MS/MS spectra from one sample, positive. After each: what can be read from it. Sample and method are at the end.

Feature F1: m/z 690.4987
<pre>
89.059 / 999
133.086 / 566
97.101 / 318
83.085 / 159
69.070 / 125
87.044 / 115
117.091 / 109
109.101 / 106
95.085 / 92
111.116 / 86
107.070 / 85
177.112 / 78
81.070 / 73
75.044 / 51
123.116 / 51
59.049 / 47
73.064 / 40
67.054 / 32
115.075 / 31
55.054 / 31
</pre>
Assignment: Likely formula C33H68O13 ([M+NH4]+, ion C33H72NO13+). Class: Organooxygen compounds. (p = 0.95). RT = 14.3 min.
Fragment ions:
  m/z 59.049 C3H7O+
  m/z 69.070 C5H9+
  m/z 73.064 C4H9O+
  m/z 75.044 C3H7O2+
  m/z 81.070 C6H9+
  m/z 83.085 C6H11+
  m/z 87.044 C4H7O2+
  m/z 89.059 C4H9O2+
  m/z 95.085 C7H11+
  m/z 97.101 C7H13+
  m/z 107.070 C4H11O3+
  m/z 109.101 C8H13+
  m/z 111.116 C8H15+
  m/z 117.091 C6H13O2+
  m/z 123.116 C9H15+
  m/z 133.086 C6H13O3+
  m/z 177.112 C8H17O4+
Structure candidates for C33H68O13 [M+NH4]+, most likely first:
  OCCCCCCCCCCCOCCOCCOCCOCCOCCOCCOCCOCCOCCOCCOCCO (in silico), p=11%
  not listed, p=89%

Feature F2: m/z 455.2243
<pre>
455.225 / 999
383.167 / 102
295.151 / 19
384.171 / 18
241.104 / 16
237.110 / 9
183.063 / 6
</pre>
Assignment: Likely formula C21H36O9 ([M+Na]+, ion C21H36NaO9+). Another ion of the same compound would help confirm this. (p = 0.92). RT = 14.3 min.
Fragment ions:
  m/z 183.063 C7H12NaO4+
  m/z 237.110 C11H18NaO4+
  m/z 241.104 C10H18NaO5+
  m/z 295.151 C14H24NaO5+
  m/z 383.167 C17H28NaO8+ (C4H8O lost)
  m/z 455.225 C21H36NaO9+ (precursor)

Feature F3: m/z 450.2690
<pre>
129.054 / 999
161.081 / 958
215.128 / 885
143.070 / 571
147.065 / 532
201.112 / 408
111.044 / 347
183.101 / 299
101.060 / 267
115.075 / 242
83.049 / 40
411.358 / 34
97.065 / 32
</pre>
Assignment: Likely formula C21H36O9 ([M+NH4]+, ion C21H40NO9+). (p = 0.98). RT = 14.3 min.
Fragment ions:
  m/z 83.049 C5H7O+
  m/z 101.060 C5H9O2+
  m/z 111.044 C6H7O2+
  m/z 115.075 C6H11O2+
  m/z 129.054 C6H9O3+
  m/z 143.070 C7H11O3+
  m/z 147.065 C6H11O4+
  m/z 161.081 C7H13O4+
  m/z 183.101 C10H15O3+
  m/z 201.112 C10H17O4+
  m/z 215.128 C11H19O4+

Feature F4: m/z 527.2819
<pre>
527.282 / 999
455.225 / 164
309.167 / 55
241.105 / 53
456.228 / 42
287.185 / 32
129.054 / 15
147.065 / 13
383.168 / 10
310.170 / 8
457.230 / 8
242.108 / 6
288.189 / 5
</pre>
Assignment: Likely formula C25H44O10 ([M+Na]+, ion C25H44NaO10+). (p = 0.94). RT = 14.4 min.
Fragment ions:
  m/z 129.054 C6H9O3+
  m/z 147.065 C6H11O4+
  m/z 241.105 C10H18NaO5+
  m/z 287.185 C15H27O5+
  m/z 309.167 C15H26NaO5+
  m/z 383.168 C17H28NaO8+
  m/z 455.225 C21H36NaO9+ (C4H8O lost)
  m/z 527.282 C25H44NaO10+ (precursor)
Structure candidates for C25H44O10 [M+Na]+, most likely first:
  CCC(O)COC(=O)CCCCC(=O)OCC(C)(C)COC(=O)CCCCC(=O)OCC(O)CC (in silico), p=9%
  CC(C)(COC(=O)CCCCC(=O)OCCCCO)COC(=O)CCCCC(=O)OCCCCO (in silico), p=3%
  not listed, p=88%

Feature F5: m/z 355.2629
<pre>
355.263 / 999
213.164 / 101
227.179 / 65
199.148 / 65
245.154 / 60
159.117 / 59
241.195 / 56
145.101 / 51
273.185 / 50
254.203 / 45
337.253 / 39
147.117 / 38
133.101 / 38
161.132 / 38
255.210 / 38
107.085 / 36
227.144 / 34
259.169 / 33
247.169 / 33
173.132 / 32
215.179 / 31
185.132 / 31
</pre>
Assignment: Composition C24H35O2+; not identified further. (p = 1.00). RT = 14.5 min.
Fragment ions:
  m/z 107.085 C8H11+
  m/z 133.101 C10H13+
  m/z 145.101 C11H13+
  m/z 147.117 C11H15+
  m/z 159.117 C12H15+
  m/z 161.132 C12H17+
  m/z 173.132 C13H17+
  m/z 185.132 C14H17+
  m/z 199.148 C15H19+
  m/z 213.164 C16H21+
  m/z 215.179 C16H23+
  m/z 227.179 C17H23+
  m/z 241.195 C18H25+
  m/z 245.154 C16H21O2+
  m/z 247.169 C16H23O2+
  m/z 254.203 C19H26+•
  m/z 255.210 C19H27+
  m/z 259.169 C17H23O2+ (C7H12 lost)
  m/z 273.185 C18H25O2+ (C6H10 lost)
  m/z 337.253 C24H33O+ (H2O lost)
  m/z 355.263 C24H35O2+ (precursor)

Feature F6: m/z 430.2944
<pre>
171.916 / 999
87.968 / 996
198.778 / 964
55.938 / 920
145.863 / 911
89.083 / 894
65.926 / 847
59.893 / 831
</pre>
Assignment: Unassigned. RT = 14.5 min

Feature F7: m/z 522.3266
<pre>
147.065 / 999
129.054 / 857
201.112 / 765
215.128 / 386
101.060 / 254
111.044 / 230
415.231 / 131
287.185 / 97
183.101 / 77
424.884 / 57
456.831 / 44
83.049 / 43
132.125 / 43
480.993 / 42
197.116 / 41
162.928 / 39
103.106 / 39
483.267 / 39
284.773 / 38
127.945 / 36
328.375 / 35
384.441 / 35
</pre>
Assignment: Likely formula C25H44O10 ([M+NH4]+, ion C25H48NO10+). (p = 0.94). RT = 14.8 min.
Fragment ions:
  m/z 83.049 C5H7O+
  m/z 101.060 C5H9O2+
  m/z 111.044 C6H7O2+
  m/z 129.054 C6H9O3+
  m/z 147.065 C6H11O4+
  m/z 183.101 C10H15O3+
  m/z 201.112 C10H17O4+
  m/z 215.128 C11H19O4+
  m/z 287.185 C15H27O5+

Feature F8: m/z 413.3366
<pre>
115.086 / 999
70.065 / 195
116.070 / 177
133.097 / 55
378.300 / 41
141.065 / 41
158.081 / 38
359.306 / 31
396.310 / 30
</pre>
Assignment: Level 3: related to FA 16:1 amide of ornithine, with +C2H4O (+44.0262 Da). Likely C23H44N2O4, observed as [M+H]+. The formula is firmer than the structure. RT = 15.0 min.
Fragment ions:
  m/z 70.065 C4H8N+
  m/z 115.086 C5H11N2O+
  m/z 116.070 C5H10NO2+
  m/z 133.097 C5H13N2O2+
  m/z 396.310 C23H42NO4+ (NH3 lost)

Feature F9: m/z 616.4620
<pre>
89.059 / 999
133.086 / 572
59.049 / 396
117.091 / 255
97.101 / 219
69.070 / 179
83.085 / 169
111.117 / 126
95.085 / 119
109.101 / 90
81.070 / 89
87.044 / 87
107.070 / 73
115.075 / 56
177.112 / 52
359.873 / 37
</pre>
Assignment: Likely formula C30H62O11 ([M+NH4]+, ion C30H66NO11+). Class: Organooxygen compounds. (p = 0.94). RT = 15.1 min.
Fragment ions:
  m/z 59.049 C3H7O+
  m/z 69.070 C5H9+
  m/z 81.070 C6H9+
  m/z 83.085 C6H11+
  m/z 87.044 C4H7O2+
  m/z 89.059 C4H9O2+
  m/z 95.085 C7H11+
  m/z 97.101 C7H13+
  m/z 107.070 C4H11O3+
  m/z 109.101 C8H13+
  m/z 111.117 C8H15+
  m/z 115.075 C6H11O2+
  m/z 117.091 C6H13O2+
  m/z 133.086 C6H13O3+
  m/z 177.112 C8H17O4+
Structure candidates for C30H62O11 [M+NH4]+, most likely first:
  CCCCCCCCCCC(O)COCCOCCOCCOCCOCCOCCOCCOCCOCCO, p=9%
  CCCCCCCCOCC(C)OCC(C)OCCOCCOCCOCCOCCOCCOCCOCCO (in silico), p=9%
  not listed, p=82%

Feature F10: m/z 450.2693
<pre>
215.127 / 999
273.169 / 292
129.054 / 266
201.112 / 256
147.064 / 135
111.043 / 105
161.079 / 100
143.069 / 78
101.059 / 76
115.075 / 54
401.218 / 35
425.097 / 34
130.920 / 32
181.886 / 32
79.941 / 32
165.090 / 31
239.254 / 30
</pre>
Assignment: Likely formula C21H36O9 ([M+NH4]+, ion C21H40NO9+). (p = 0.97). RT = 15.2 min.
Fragment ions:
  m/z 101.059 C5H9O2+
  m/z 111.043 C6H7O2+
  m/z 115.075 C6H11O2+
  m/z 129.054 C6H9O3+
  m/z 143.069 C7H11O3+
  m/z 147.064 C6H11O4+
  m/z 201.112 C10H17O4+
  m/z 215.127 C11H19O4+
  m/z 273.169 C14H25O5+

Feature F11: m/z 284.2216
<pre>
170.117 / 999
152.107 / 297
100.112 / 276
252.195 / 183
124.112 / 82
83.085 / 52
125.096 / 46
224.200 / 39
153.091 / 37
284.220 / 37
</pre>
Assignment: Composition C16H30NO3+; not identified further. Class: Fatty Acyls. (p = 1.00). RT = 15.2 min.
Fragment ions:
  m/z 83.085 C6H11+
  m/z 100.112 C6H14N+
  m/z 124.112 C8H14N+
  m/z 125.096 C8H13O+
  m/z 152.107 C9H14NO+
  m/z 170.117 C9H16NO2+
  m/z 252.195 C15H26NO2+ (CH4O lost)
  m/z 284.220 C16H30NO3+ (precursor)

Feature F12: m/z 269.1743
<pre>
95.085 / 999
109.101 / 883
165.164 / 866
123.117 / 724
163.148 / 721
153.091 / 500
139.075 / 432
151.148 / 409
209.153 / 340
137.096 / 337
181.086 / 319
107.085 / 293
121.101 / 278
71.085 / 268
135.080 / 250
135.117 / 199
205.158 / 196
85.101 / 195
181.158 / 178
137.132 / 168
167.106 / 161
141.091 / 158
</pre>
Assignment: Composition C15H25O4+; not identified further. (p = 1.00). RT = 15.2 min.
Fragment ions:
  m/z 71.085 C5H11+
  m/z 85.101 C6H13+
  m/z 95.085 C7H11+
  m/z 107.085 C8H11+
  m/z 109.101 C8H13+
  m/z 121.101 C9H13+
  m/z 123.117 C9H15+
  m/z 135.080 C9H11O+
  m/z 135.117 C10H15+
  m/z 137.096 C9H13O+
  m/z 137.132 C10H17+
  m/z 139.075 C8H11O2+
  m/z 141.091 C8H13O2+
  m/z 151.148 C11H19+
  m/z 153.091 C9H13O2+
  m/z 163.148 C12H19+
  m/z 165.164 C12H21+
  m/z 167.106 C10H15O2+
  m/z 181.086 C10H13O3+ (C5H12O lost)
  m/z 181.158 C12H21O+ (C3H4O3 lost)
  m/z 205.158 C14H21O+ (CH2O2 + H2O lost)
  m/z 209.153 C13H21O2+ (C2H4O2 lost)

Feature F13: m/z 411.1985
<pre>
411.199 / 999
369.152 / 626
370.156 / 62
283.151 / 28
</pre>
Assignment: Likely formula C19H32O8 ([M+Na]+, ion C19H32NaO8+). (p = 0.96). RT = 15.3 min.
Fragment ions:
  m/z 283.151 C13H24NaO5+
  m/z 369.152 C16H26NaO8+ (C3H6 lost)
  m/z 411.199 C19H32NaO8+ (precursor)

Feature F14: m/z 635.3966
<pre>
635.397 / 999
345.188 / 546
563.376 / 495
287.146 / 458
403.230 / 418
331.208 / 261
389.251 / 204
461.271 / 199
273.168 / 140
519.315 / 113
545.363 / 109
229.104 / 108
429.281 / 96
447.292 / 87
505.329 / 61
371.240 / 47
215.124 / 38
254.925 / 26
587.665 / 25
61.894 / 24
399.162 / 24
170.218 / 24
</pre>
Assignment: Likely formula C30H60O12 ([M+Na]+, ion C30H60NaO12+). (p = 0.95). RT = 15.4 min.
Fragment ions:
  m/z 229.104 C9H18NaO5+
  m/z 273.168 C12H26NaO5+
  m/z 287.146 C12H24NaO6+
  m/z 331.208 C15H32NaO6+
  m/z 345.188 C15H30NaO7+
  m/z 371.240 C18H36NaO6+
  m/z 389.251 C18H38NaO7+
  m/z 403.230 C18H36NaO8+
  m/z 429.281 C21H42NaO7+
  m/z 447.292 C21H44NaO8+
  m/z 461.271 C21H42NaO9+
  m/z 563.376 C27H56NaO10+ (C3H4O2 lost)
  m/z 635.397 C30H60NaO12+ (precursor)
Structure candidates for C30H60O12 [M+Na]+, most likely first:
  CC(O)COC(C)COC(C)COC(C)COC(C)COC(C)COC(C)COC(C)COC(C)COCCC(=O)O, p=7%
  CC(O)COC(C)COC(C)COC(C)COC(C)COC(C)COC(C)COC(C)COC(C)COC(C)C(=O)O (in silico), p=3%
  not listed, p=90%

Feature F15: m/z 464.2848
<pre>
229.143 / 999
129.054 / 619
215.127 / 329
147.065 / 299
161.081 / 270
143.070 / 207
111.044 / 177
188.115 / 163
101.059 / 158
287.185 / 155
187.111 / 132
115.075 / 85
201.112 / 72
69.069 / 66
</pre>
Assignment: Likely formula C22H38O9 ([M+NH4]+, ion C22H42NO9+). (p = 0.98). RT = 15.6 min.
Fragment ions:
  m/z 69.069 C5H9+
  m/z 101.059 C5H9O2+
  m/z 111.044 C6H7O2+
  m/z 115.075 C6H11O2+
  m/z 129.054 C6H9O3+
  m/z 143.070 C7H11O3+
  m/z 147.065 C6H11O4+
  m/z 161.081 C7H13O4+
  m/z 187.111 C13H15O+
  m/z 201.112 C10H17O4+
  m/z 215.127 C11H19O4+
  m/z 229.143 C12H21O4+
  m/z 287.185 C15H27O5+

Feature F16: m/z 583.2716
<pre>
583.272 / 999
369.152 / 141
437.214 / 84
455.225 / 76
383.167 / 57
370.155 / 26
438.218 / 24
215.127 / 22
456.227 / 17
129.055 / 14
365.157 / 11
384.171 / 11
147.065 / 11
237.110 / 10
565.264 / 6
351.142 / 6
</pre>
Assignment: Likely formula C27H44O12 ([M+Na]+, ion C27H44NaO12+). Class: Carboxylic acids and derivatives. (p = 0.97). RT = 15.6 min.
Fragment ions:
  m/z 129.055 C6H9O3+
  m/z 147.065 C6H11O4+
  m/z 215.127 C11H19O4+
  m/z 237.110 C11H18NaO4+
  m/z 365.157 C17H26NaO7+
  m/z 369.152 C16H26NaO8+
  m/z 383.167 C17H28NaO8+
  m/z 437.214 C21H34NaO8+
  m/z 455.225 C21H36NaO9+
  m/z 583.272 C27H44NaO12+ (precursor)

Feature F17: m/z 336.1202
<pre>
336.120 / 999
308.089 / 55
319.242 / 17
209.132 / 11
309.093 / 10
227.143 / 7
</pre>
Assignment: Likely formula C18H19NO4 ([M+Na]+, ion C18H19NNaO4+). (p = 0.92). RT = 15.6 min.
Fragment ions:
  m/z 209.132 C16H17+
  m/z 227.143 C16H19O+
  m/z 308.089 C16H15NNaO4+ (C2H4 lost)
  m/z 336.120 C18H19NNaO4+ (precursor)
Structure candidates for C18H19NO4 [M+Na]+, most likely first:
  Coumarin 314, CCOC(=O)c1cc2cc3c4c(c2oc1=O)CCCN4CCC3, p=48%
  CCOC(=O)c1c(-c2ccccc2)c(C(C)=O)c(=O)n(C)c1C, p=3%
  not listed, p=49%

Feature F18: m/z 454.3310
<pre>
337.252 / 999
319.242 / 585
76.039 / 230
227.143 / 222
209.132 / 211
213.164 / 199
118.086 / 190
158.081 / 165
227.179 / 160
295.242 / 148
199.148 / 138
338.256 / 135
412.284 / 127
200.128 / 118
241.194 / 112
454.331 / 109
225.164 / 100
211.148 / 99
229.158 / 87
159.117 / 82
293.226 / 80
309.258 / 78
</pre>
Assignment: Likely formula C29H47NO5 ([M+H-2H2O]+, ion C29H44NO3+). Class: Steroids and steroid derivatives. (p = 0.72). RT = 15.8 min.
Fragment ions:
  m/z 76.039 C2H6NO2+
  m/z 118.086 C5H12NO2+
  m/z 158.081 C7H12NO3+
  m/z 159.117 C12H15+
  m/z 199.148 C15H19+
  m/z 200.128 C10H18NO3+
  m/z 209.132 C16H17+
  m/z 211.148 C16H19+
  m/z 213.164 C16H21+
  m/z 225.164 C17H21+
  m/z 227.143 C16H19O+
  m/z 227.179 C17H23+
  m/z 229.158 C16H21O+
  m/z 241.194 C18H25+
  m/z 293.226 C22H29+
  m/z 295.242 C22H31+
  m/z 309.258 C23H33+
  m/z 319.242 C24H31+
  m/z 337.252 C24H33O+
  m/z 412.284 C26H38NO3+ (C3H6 lost)
  m/z 454.331 C29H44NO3+ (precursor)

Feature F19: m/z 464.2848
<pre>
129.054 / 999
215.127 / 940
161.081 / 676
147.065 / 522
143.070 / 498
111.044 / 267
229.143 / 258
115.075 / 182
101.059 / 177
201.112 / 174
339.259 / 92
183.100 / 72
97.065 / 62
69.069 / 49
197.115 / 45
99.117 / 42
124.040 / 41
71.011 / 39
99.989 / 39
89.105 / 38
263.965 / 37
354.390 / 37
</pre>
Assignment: Likely formula C22H38O9 ([M+NH4]+, ion C22H42NO9+). (p = 0.96). RT = 16.0 min.
Fragment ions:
  m/z 69.069 C5H9+
  m/z 97.065 C6H9O+
  m/z 99.117 C7H15+
  m/z 101.059 C5H9O2+
  m/z 111.044 C6H7O2+
  m/z 115.075 C6H11O2+
  m/z 129.054 C6H9O3+
  m/z 143.070 C7H11O3+
  m/z 147.065 C6H11O4+
  m/z 161.081 C7H13O4+
  m/z 201.112 C10H17O4+
  m/z 215.127 C11H19O4+
  m/z 229.143 C12H21O4+

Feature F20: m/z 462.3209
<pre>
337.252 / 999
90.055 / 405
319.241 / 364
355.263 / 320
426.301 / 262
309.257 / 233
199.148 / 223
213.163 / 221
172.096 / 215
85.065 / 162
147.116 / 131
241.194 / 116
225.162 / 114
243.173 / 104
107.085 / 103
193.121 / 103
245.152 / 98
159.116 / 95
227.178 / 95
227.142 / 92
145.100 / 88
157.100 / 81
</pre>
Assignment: Composition C27H44NO5+; not identified further. (p = 1.00). RT = 16.1 min.
Fragment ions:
  m/z 85.065 C5H9O+
  m/z 90.055 C3H8NO2+
  m/z 107.085 C8H11+
  m/z 145.100 C11H13+
  m/z 147.116 C11H15+
  m/z 157.100 C12H13+
  m/z 159.116 C12H15+
  m/z 172.096 C8H14NO3+
  m/z 193.121 C12H17O2+
  m/z 199.148 C15H19+
  m/z 213.163 C16H21+
  m/z 309.257 C23H33+
  m/z 319.241 C24H31+
  m/z 337.252 C24H33O+
  m/z 355.263 C24H35O2+
  m/z 426.301 C27H40NO3+ (2 H2O lost)

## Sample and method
Source given for the study: environmental samples
Acquired on: Q Exactive
Preparation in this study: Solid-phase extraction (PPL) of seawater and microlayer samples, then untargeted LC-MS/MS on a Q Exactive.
Material: sea surface microlayer
Setting: seaspray mesocosm
Extract: solid-phase extraction (PPL)
Data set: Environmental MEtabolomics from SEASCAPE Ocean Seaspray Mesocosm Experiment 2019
